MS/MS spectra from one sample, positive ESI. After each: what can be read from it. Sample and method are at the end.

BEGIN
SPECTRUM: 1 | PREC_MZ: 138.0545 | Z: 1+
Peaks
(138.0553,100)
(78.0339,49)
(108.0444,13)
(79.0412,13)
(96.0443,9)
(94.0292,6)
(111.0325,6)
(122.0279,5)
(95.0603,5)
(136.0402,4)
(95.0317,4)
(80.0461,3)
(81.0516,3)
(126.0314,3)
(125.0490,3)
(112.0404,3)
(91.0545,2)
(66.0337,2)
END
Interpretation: The ion is C7H8NO2+. Class: Pyridines and derivatives. (p = 1.00). Eluted at 2.6 min.
Peak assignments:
  138.0553 = precursor
  111.0325 = C5H5NO2+•
  108.0444 = C6H6NO+ (CH2O lost)
  96.0443 = C5H6NO+ (C2H2O lost)
  94.0292 = C5H4NO+ (C2H4O lost)
  79.0412 = C5H5N+•
  78.0339 = C5H4N+ (C2H4O2 lost)
  66.0337 = C4H4N+ (C3H4O2 lost)

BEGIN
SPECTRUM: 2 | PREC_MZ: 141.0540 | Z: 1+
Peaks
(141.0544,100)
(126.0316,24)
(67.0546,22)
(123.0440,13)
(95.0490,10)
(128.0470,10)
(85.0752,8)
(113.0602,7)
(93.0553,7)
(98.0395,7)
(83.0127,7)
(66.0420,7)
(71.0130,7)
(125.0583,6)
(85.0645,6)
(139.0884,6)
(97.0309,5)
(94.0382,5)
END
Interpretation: The ion is C7H9O3+. (p = 1.00). Eluted at 2.8 min.
Possible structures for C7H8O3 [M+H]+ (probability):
  5-Methoxyresorcinol, COc1cc(O)cc(O)c1 (0.21)
  2,4,6-trihydroxytoluene, Cc1c(O)cc(O)cc1O (0.10)
  something else (0.69)
Peak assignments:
  141.0544 = precursor
  126.0316 = C6H6O3+•
  123.0440 = C7H7O2+ (H2O lost)
  113.0602 = C6H9O2+ (CO lost)
  95.0490 = C6H7O+ (CH2O2 lost)
  85.0645 = C5H9O+ (C2O2 lost)
  83.0127 = C4H3O2+ (C3H6O lost)
  71.0130 = C3H3O2+ (C4H6O lost)
  67.0546 = C5H7+ (C2H2O3 lost)

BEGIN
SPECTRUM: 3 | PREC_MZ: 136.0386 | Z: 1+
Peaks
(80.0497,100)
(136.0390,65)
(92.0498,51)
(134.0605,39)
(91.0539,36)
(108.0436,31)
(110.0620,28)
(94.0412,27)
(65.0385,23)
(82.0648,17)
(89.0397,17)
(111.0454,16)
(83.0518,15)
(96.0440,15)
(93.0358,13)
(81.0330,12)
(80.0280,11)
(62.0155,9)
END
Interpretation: The ion is C7H6NO2+. May be an in-source fragment. (p = 0.99). Eluted at 3.0 min.
Peak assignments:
  136.0390 = precursor
  108.0436 = C6H6NO+ (CO lost)
  94.0412 = C6H6O+•
  92.0498 = C6H6N+ (CO2 lost)
  81.0330 = C5H5O+ (C2HNO lost)
  80.0497 = C5H6N+ (C2O2 lost)
  65.0385 = C5H5+ (C2HNO2 lost)

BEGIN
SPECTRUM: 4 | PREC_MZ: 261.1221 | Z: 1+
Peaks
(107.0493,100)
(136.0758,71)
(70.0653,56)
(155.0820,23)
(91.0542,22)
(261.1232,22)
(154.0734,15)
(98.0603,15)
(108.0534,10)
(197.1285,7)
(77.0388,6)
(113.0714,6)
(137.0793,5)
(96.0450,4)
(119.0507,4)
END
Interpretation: [M+H]+ of cyclo(tyrosyl-prolyl) (C14H16N2O3); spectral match. O=C1NC(Cc2ccc(O)cc2)C(=O)N2CCCC12. Eluted at 3.0 min.
Peak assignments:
  261.1232 = precursor
  155.0820 = C7H11N2O2+ from *C1NC(=O)C2CCCN2C1=O
  154.0734 = C7H10N2O2+•
  136.0758 = C8H10NO+ tyrosine immonium
  113.0714 = C5H9N2O+
  107.0493 = C7H7O+ hydroxybenzyl
  98.0603 = C5H8NO+
  96.0450 = C5H6NO+
  91.0542 = C7H7+ benzyl/tropylium
  77.0388 = C6H5+ phenyl
  70.0653 = C4H8N+ pyrrolinium (proline/pyrrolidine immonium)

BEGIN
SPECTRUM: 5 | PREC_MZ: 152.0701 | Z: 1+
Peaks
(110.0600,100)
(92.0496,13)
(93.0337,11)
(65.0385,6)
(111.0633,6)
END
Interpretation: The ion is C8H10NO2+. (p = 1.00). Eluted at 3.0 min.
Peak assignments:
  110.0600 = C6H8NO+ (C2H2O lost)
  93.0337 = C6H5O+ (C2H5NO lost)
  92.0496 = C6H6N+ (C2H4O2 lost)
  65.0385 = C5H5+ (C3H5NO2 lost)

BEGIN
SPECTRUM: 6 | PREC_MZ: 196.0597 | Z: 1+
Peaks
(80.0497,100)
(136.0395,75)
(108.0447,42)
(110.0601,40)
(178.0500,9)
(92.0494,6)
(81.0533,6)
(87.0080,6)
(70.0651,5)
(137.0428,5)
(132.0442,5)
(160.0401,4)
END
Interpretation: The ion is C9H10NO4+. (p = 1.00). Eluted at 3.0 min.
Peak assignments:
  178.0500 = C9H8NO3+ (H2O lost)
  160.0401 = C9H6NO2+ (2 H2O lost)
  136.0395 = C7H6NO2+ (C2H4O2 lost)
  132.0442 = C8H6NO+ (CH2O2 + H2O lost)
  110.0601 = C6H8NO+ (C3H2O3 lost)
  108.0447 = C6H6NO+ (C3H4O3 lost)
  92.0494 = C6H6N+
  87.0080 = C3H3O3+
  80.0497 = C5H6N+

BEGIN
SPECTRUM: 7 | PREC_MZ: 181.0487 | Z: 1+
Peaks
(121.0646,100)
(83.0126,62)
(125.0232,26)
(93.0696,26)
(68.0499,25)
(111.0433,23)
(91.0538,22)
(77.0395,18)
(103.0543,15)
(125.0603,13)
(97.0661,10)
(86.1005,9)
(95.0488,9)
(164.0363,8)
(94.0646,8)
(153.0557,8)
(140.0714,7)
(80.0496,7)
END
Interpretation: The ion is C9H9O4+. (p = 1.00). Eluted at 3.3 min.
Peak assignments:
  153.0557 = C8H9O3+ (CO lost)
  125.0603 = C7H9O2+ (C2O2 lost)
  125.0232 = C6H5O3+ (C3H4O lost)
  111.0433 = C6H7O2+ (C3H2O2 lost)
  103.0543 = C8H7+ (CH2O4 lost)
  95.0488 = C6H7O+ (C3H2O3 lost)
  93.0696 = C7H9+ (C2O4 lost)
  91.0538 = C7H7+ (C2H2O4 lost)
  83.0126 = C4H3O2+ (C5H6O2 lost)
  77.0395 = C6H5+

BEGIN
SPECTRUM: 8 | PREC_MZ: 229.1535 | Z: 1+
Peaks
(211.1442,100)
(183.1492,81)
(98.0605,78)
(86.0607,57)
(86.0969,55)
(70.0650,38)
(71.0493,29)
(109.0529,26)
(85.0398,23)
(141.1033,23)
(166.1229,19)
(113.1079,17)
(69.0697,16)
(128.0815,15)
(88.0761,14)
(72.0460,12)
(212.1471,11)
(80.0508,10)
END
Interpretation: Likely formula C11H20N2O3 ([M+H]+, ion C11H21N2O3+). (p = 0.96). Eluted at 3.8 min.
Possible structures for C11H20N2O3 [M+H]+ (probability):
  5S-hydroxynorvaline-S-Ile, CCC(C)C1NC(=O)C(CCCO)NC1=O (0.20)
  CC(C)CC1NC(=O)C(CCCO)NC1=O (in silico) (0.08)
  something else (0.72)
Peak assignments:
  211.1442 = C11H19N2O2+ (H2O lost)
  183.1492 = C10H19N2O+ (CH2O2 lost)
  166.1229 = C10H16NO+ (CH5NO2 lost)
  141.1033 = C7H13N2O+ (C4H8O2 lost)
  113.1079 = C6H13N2+
  109.0529 = C6H7NO+•
  98.0605 = C5H8NO+
  88.0761 = C4H10NO+
  86.0969 = C5H12N+
  86.0607 = C4H8NO+
  85.0398 = C3H5N2O+
  71.0493 = C4H7O+
  70.0650 = C4H8N+
  69.0697 = C5H9+

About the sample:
Organism: Penicillium chrysogenum
MS platform: impact II
Study design: A set of extracts from Amazonian fungal strains (endophytes, soil and sediment fungi) analyzed by LC-MS on an Impact II instrument. Runs are different species, with no treatment groups.
Preparation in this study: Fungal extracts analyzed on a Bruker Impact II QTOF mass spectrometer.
This injection: material: fungal extract
Study: Set of Amazonian fungal strains part 3
Repository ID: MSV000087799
